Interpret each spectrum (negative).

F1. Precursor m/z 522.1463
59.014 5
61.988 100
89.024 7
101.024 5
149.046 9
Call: The ion is best explained as C20H28NO15-. CE 27.5.
Fragment ions: 59.014: C2H3O2- | 89.024: C3H5O3- | 101.024: C4H5O3- | 149.046: C5H9O5-

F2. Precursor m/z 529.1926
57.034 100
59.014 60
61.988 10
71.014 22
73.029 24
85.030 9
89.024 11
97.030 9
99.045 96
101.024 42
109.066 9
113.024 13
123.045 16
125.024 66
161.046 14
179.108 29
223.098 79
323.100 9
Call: Ion formula C24H33O13-; adduct and structure open. CE 27.5.
Fragment ions: 57.034: C3H5O- | 59.014: C2H3O2- | 71.014: C3H3O2- | 73.029: C3H5O2- | 85.030: C4H5O2- | 89.024: C3H5O3- | 97.030: C5H5O2- | 99.045: C5H7O2- | 101.024: C4H5O3- | 109.066: C7H9O- | 113.024: C5H5O3- | 123.045: C7H7O2- | 125.024: C6H5O3- | 161.046: C6H9O5- | 179.108: C11H15O2- | 223.098: C12H15O4-

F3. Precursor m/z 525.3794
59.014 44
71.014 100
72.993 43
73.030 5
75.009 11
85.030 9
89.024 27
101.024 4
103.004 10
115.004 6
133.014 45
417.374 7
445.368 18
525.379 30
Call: Ion C30H53O7-, likely [M-H]- of C30H54O7; structure open. CE 27.5.
Fragment ions: 59.014: C2H3O2- | 71.014: C3H3O2- | 72.993: C2HO3- | 73.030: C3H5O2- | 75.009: C2H3O3- | 85.030: C4H5O2- | 89.024: C3H5O3- | 101.024: C4H5O3- | 103.004: C3H3O4- | 115.004: C4H3O4- | 133.014: C4H5O5- | 417.374: C28H49O2- | 445.368: C29H49O3- loss of CH4O4 | 525.379: precursor

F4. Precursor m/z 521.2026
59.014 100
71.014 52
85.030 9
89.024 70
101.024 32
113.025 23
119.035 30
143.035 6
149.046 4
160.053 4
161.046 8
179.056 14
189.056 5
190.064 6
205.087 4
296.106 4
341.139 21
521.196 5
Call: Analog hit: 2-(4-Methoxyphenyl)ethyl 6-O-alpha-L-arabinopyranosyl-beta-D-glucopyranoside | COc1ccc(CCOC2OC(COC3OCC(O)C(O)C3O)C(O)C(O)C2O)cc1 | [M-H]- | delta +76.0313 | +C6H4. Likely C26H34O11, observed as [M-H]-. The link is tentative. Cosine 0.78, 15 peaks. CE 27.5.
Fragment ions: 59.014: C2H3O2- | 71.014: C3H3O2- | 85.030: C4H5O2- | 89.024: C3H5O3- | 101.024: C4H5O3- | 113.025: C5H5O3- | 119.035: C4H7O4- | 143.035: C6H7O4- | 149.046: C5H9O5- | 189.056: C11H9O3-

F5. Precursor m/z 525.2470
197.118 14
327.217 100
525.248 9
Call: Ion C24H42ClO10-, likely [M+Cl]- of C24H42O10; structure open. Likely class: Fatty Acyls. CE 27.5.
Fragment ions: 197.118: C11H17O3- | 327.217: C18H31O5- | 525.248: precursor

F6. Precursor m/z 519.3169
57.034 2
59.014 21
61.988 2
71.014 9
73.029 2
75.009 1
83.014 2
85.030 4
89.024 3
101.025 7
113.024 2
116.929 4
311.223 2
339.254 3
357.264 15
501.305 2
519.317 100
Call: Ion formula C26H47O10-; adduct and structure open. CE 27.5.
Fragment ions: 57.034: C3H5O- | 59.014: C2H3O2- | 71.014: C3H3O2- | 73.029: C3H5O2- | 75.009: C2H3O3- | 83.014: C4H3O2- | 85.030: C4H5O2- | 89.024: C3H5O3- | 101.025: C4H5O3- | 113.024: C5H5O3- | 311.223: C18H31O4- | 339.254: C20H35O4- | 357.264: C20H37O5- | 519.317: precursor

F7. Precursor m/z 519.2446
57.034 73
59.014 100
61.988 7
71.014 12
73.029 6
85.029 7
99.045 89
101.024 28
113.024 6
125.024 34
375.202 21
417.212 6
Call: Ion C24H39O12-, likely [M-H]- of C24H40O12; structure open. CE 27.5.
Fragment ions: 57.034: C3H5O- | 59.014: C2H3O2- | 71.014: C3H3O2- | 73.029: C3H5O2- | 85.029: C4H5O2- | 99.045: C5H7O2- | 101.024: C4H5O3- | 113.024: C5H5O3- | 125.024: C6H5O3- | 375.202: C18H31O8-

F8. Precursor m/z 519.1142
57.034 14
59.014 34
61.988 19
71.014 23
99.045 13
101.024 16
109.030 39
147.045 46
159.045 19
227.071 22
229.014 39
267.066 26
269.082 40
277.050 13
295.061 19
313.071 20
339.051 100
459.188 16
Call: Ion formula C24H23O13-; adduct and structure open. CE 27.5.
Fragment ions: 57.034: C3H5O- | 59.014: C2H3O2- | 71.014: C3H3O2- | 99.045: C5H7O2- | 101.024: C4H5O3- | 109.030: C6H5O2- | 147.045: C9H7O2- | 159.045: C10H7O2- | 227.071: C14H11O3- | 267.066: C16H11O4- | 269.082: C16H13O4- | 295.061: C17H11O5- | 313.071: C17H13O6- | 339.051: C18H11O7-

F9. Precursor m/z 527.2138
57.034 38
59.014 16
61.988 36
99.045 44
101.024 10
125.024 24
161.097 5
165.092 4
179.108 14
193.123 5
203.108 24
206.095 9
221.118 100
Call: Ion formula C25H35O12-; adduct and structure open. CE 27.5.
Fragment ions: 57.034: C3H5O- | 59.014: C2H3O2- | 99.045: C5H7O2- | 101.024: C4H5O3- | 125.024: C6H5O3- | 161.097: C11H13O- | 165.092: C10H13O2- | 179.108: C11H15O2- | 193.123: C12H17O2- | 203.108: C13H15O2- | 221.118: C13H17O3-

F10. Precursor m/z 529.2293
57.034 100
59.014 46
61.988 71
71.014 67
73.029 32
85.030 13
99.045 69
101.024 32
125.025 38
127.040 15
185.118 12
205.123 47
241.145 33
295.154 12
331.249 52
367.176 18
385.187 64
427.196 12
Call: Ion formula C25H37O12-; adduct and structure open. CE 27.5.
Fragment ions: 57.034: C3H5O- | 59.014: C2H3O2- | 71.014: C3H3O2- | 73.029: C3H5O2- | 85.030: C4H5O2- | 99.045: C5H7O2- | 101.024: C4H5O3- | 125.025: C6H5O3- | 127.040: C6H7O3- | 185.118: C10H17O3- | 205.123: C13H17O2- | 241.145: C13H21O4- | 367.176: C19H27O7- | 385.187: C19H29O8-

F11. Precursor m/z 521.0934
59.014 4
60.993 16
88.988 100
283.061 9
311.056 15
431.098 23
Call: Best ion formula, uncertain: C23H21O14-. CE 27.5.
Fragment ions: 59.014: C2H3O2- | 60.993: CHO3- | 88.988: C2HO4- | 283.061: C16H11O5- | 311.056: C17H11O6- | 431.098: C21H19O10- loss of C2H2O4

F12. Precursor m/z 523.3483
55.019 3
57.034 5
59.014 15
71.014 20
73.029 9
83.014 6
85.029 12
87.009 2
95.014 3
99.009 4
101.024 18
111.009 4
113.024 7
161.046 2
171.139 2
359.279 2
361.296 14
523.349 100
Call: Ion C26H51O10-, likely [M-H]- of C26H52O10; structure open. Likely class: Fatty Acyls. CE 27.5.
Fragment ions: 55.019: C3H3O- | 57.034: C3H5O- | 59.014: C2H3O2- | 71.014: C3H3O2- | 73.029: C3H5O2- | 83.014: C4H3O2- | 85.029: C4H5O2- | 87.009: C3H3O3- | 95.014: C5H3O2- | 99.009: C4H3O3- | 101.024: C4H5O3- | 111.009: C5H3O3- | 113.024: C5H5O3- | 161.046: C6H9O5- | 171.139: C10H19O2- | 361.296: C20H41O5- | 523.349: precursor

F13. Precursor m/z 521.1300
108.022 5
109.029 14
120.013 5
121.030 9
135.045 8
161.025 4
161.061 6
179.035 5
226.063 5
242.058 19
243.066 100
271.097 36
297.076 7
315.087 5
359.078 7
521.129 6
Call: Ion C24H25O13-, likely [M-H]- of C24H26O13; structure open. CE 27.5.
Fragment ions: 109.029: C6H5O2- | 121.030: C7H5O2- | 135.045: C8H7O2- | 161.025: C9H5O3- | 161.061: C10H9O2- | 179.035: C9H7O4- | 242.058: C14H10O4-• | 243.066: C14H11O4- | 271.097: C16H15O4- | 297.076: C17H13O5- | 315.087: C17H15O6- | 359.078: C18H15O8- | 521.129: precursor

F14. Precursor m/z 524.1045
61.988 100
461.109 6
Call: Formula only (level 4): ion C22H22NO14-; adduct uncertain. CE 27.5.

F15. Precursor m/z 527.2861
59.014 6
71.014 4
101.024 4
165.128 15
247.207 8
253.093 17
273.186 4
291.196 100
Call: Ion C27H43O10-, likely [M-H]- of C27H44O10; structure open. Likely class: Fatty Acyls. CE 27.5.
Fragment ions: 59.014: C2H3O2- | 71.014: C3H3O2- | 101.024: C4H5O3- | 165.128: C11H17O- | 247.207: C17H27O- | 253.093: C9H17O8- | 273.186: C18H25O2- | 291.196: C18H27O3-

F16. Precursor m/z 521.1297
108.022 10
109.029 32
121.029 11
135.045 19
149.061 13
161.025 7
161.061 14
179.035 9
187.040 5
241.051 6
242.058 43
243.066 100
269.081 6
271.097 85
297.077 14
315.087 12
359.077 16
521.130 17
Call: Ion C24H25O13-, likely [M-H]- of C24H26O13; structure open. CE 27.5.
Fragment ions: 108.022: C6H4O2-• | 109.029: C6H5O2- | 121.029: C7H5O2- | 135.045: C8H7O2- | 149.061: C9H9O2- | 161.025: C9H5O3- | 161.061: C10H9O2- | 179.035: C9H7O4- | 187.040: C11H7O3- | 241.051: C14H9O4- | 242.058: C14H10O4-• | 243.066: C14H11O4- | 271.097: C16H15O4- | 297.077: C17H13O5- | 315.087: C17H15O6- | 359.077: C18H15O8- | 521.130: precursor

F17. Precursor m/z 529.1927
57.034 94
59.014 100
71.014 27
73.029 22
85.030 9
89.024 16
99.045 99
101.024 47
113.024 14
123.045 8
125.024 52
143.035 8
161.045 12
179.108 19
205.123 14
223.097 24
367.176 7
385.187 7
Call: Ion formula C24H33O13-; adduct and structure open. CE 27.5.
Fragment ions: 57.034: C3H5O- | 59.014: C2H3O2- | 71.014: C3H3O2- | 73.029: C3H5O2- | 85.030: C4H5O2- | 89.024: C3H5O3- | 99.045: C5H7O2- | 101.024: C4H5O3- | 113.024: C5H5O3- | 123.045: C7H7O2- | 125.024: C6H5O3- | 143.035: C6H7O4- | 161.045: C6H9O5- | 179.108: C11H15O2- | 205.123: C13H17O2- | 223.097: C12H15O4- | 367.176: C19H27O7- | 385.187: C19H29O8-

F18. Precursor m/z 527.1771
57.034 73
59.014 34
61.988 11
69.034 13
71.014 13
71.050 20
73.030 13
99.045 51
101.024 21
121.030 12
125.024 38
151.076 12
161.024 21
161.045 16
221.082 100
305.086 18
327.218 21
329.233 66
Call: Ion formula C24H31O13-; adduct and structure open. CE 27.5.
Fragment ions: 57.034: C3H5O- | 59.014: C2H3O2- | 69.034: C4H5O- | 71.014: C3H3O2- | 71.050: C4H7O- | 73.030: C3H5O2- | 99.045: C5H7O2- | 101.024: C4H5O3- | 121.030: C7H5O2- | 125.024: C6H5O3- | 151.076: C9H11O2- | 161.024: C9H5O3- | 161.045: C6H9O5- | 221.082: C12H13O4-

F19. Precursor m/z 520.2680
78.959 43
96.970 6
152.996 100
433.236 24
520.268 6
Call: Ion C24H43NO9P-, likely [M-H]- of C24H44NO9P; structure open. Likely class: Glycerophospholipids. CE 27.5.
Fragment ions: 78.959: O3P- | 96.970: H2O4P- | 152.996: C3H6O5P- | 433.236: C21H38O7P- loss of C3H5NO2 | 520.268: precursor

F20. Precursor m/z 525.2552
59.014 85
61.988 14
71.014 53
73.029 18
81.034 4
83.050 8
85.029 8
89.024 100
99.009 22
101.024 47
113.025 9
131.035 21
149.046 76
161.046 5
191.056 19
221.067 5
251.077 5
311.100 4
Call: Ion formula C23H41O13-; adduct and structure open. Likely class: Fatty Acyls. CE 27.5.
Fragment ions: 59.014: C2H3O2- | 71.014: C3H3O2- | 73.029: C3H5O2- | 81.034: C5H5O- | 83.050: C5H7O- | 85.029: C4H5O2- | 89.024: C3H5O3- | 99.009: C4H3O3- | 101.024: C4H5O3- | 113.025: C5H5O3- | 131.035: C5H7O4- | 149.046: C5H9O5- | 161.046: C6H9O5- | 191.056: C7H11O6- | 221.067: C8H13O7- | 251.077: C9H15O8- | 311.100: C11H19O10-

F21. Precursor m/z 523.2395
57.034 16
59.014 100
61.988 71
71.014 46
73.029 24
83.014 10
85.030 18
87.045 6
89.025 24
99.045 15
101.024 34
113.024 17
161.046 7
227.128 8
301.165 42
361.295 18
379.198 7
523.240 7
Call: Ion formula C23H39O13-; adduct and structure open. CE 27.5.
Fragment ions: 57.034: C3H5O- | 59.014: C2H3O2- | 71.014: C3H3O2- | 73.029: C3H5O2- | 83.014: C4H3O2- | 85.030: C4H5O2- | 87.045: C4H7O2- | 89.025: C3H5O3- | 99.045: C5H7O2- | 101.024: C4H5O3- | 113.024: C5H5O3- | 161.046: C6H9O5- | 227.128: C12H19O4- | 301.165: C15H25O6- | 379.198: C17H31O9- | 523.240: precursor

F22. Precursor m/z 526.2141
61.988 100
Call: Precursor ion composition C21H36NO14-; no structure assigned. CE 27.5.

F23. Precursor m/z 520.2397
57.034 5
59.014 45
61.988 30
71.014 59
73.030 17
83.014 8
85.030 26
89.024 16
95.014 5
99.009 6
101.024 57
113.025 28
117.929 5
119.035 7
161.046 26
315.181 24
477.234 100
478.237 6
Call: Ion formula C23H38NO12-; adduct and structure open. CE 27.5.
Fragment ions: 57.034: C3H5O- | 59.014: C2H3O2- | 71.014: C3H3O2- | 73.030: C3H5O2- | 83.014: C4H3O2- | 85.030: C4H5O2- | 89.024: C3H5O3- | 95.014: C5H3O2- | 99.009: C4H3O3- | 101.024: C4H5O3- | 113.025: C5H5O3- | 119.035: C4H7O4- | 161.046: C6H9O5- | 315.181: C16H27O6- | 477.234: C22H37O11- loss of HNCO

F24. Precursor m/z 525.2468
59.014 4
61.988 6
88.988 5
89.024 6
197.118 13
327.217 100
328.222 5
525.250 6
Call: Ion C24H42ClO10-, likely [M+Cl]- of C24H42O10; structure open. Likely class: Fatty Acyls. CE 27.5.
Fragment ions: 59.014: C2H3O2- | 88.988: C2HO4- | 89.024: C3H5O3- | 197.118: C11H17O3- | 327.217: C18H31O5- | 525.250: precursor

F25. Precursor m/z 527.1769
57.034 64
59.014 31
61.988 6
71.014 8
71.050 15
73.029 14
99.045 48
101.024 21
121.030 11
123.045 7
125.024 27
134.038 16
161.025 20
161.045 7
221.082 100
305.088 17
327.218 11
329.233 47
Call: Ion formula C24H31O13-; adduct and structure open. CE 27.5.
Fragment ions: 57.034: C3H5O- | 59.014: C2H3O2- | 71.014: C3H3O2- | 71.050: C4H7O- | 73.029: C3H5O2- | 99.045: C5H7O2- | 101.024: C4H5O3- | 121.030: C7H5O2- | 123.045: C7H7O2- | 125.024: C6H5O3- | 134.038: C8H6O2-• | 161.025: C9H5O3- | 161.045: C6H9O5- | 221.082: C12H13O4- | 305.088: C12H17O9-

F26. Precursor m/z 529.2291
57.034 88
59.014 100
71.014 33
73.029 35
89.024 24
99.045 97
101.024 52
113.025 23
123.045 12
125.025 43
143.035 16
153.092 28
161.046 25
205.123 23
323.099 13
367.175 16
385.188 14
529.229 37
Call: Ion formula C25H37O12-; adduct and structure open. CE 27.5.
Fragment ions: 57.034: C3H5O- | 59.014: C2H3O2- | 71.014: C3H3O2- | 73.029: C3H5O2- | 89.024: C3H5O3- | 99.045: C5H7O2- | 101.024: C4H5O3- | 113.025: C5H5O3- | 123.045: C7H7O2- | 125.025: C6H5O3- | 143.035: C6H7O4- | 153.092: C9H13O2- | 161.046: C6H9O5- | 205.123: C13H17O2- | 323.099: C12H19O10- | 385.188: C19H29O8- | 529.229: precursor

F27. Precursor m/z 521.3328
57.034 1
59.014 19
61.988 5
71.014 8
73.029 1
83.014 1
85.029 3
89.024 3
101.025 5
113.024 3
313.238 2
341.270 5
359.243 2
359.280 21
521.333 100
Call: Ion formula C26H49O10-; adduct and structure open. CE 27.5.
Fragment ions: 57.034: C3H5O- | 59.014: C2H3O2- | 71.014: C3H3O2- | 73.029: C3H5O2- | 83.014: C4H3O2- | 85.029: C4H5O2- | 89.024: C3H5O3- | 101.025: C4H5O3- | 113.024: C5H5O3- | 313.238: C18H33O4- | 341.270: C20H37O4- | 359.280: C20H39O5- | 521.333: precursor

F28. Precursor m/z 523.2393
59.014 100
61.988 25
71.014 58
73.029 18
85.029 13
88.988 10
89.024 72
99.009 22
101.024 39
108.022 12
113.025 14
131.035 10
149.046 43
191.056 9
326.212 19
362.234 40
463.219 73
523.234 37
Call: Ion formula C23H39O13-; adduct and structure open. CE 27.5.
Fragment ions: 59.014: C2H3O2- | 71.014: C3H3O2- | 73.029: C3H5O2- | 85.029: C4H5O2- | 88.988: C2HO4- | 89.024: C3H5O3- | 99.009: C4H3O3- | 101.024: C4H5O3- | 108.022: C6H4O2-• | 113.025: C5H5O3- | 131.035: C5H7O4- | 149.046: C5H9O5- | 191.056: C7H11O6- | 463.219: C21H35O11- loss of C2H4O2

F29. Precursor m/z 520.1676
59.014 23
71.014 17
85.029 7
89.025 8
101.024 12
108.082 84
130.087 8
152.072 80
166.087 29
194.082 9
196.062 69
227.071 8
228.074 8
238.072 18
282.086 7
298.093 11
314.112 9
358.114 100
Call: Ion C21H30NO14-, likely [M-H]- of C21H31NO14; structure open. CE 27.5.
Fragment ions: 59.014: C2H3O2- | 71.014: C3H3O2- | 85.029: C4H5O2- | 89.025: C3H5O3- | 101.024: C4H5O3- | 108.082: C7H10N- | 130.087: C6H12NO2- | 152.072: C8H10NO2- | 166.087: C9H12NO2- | 194.082: C10H12NO3- | 196.062: C9H10NO4- | 238.072: C11H12NO5- | 298.093: C13H16NO7- | 358.114: C15H20NO9-

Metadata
Species named by the depositors: Pinellia ternata
Acquired on: Q Exactive
Data set: Reference metabolome of Pinellia ternata, several tissues, redundant spectra removed
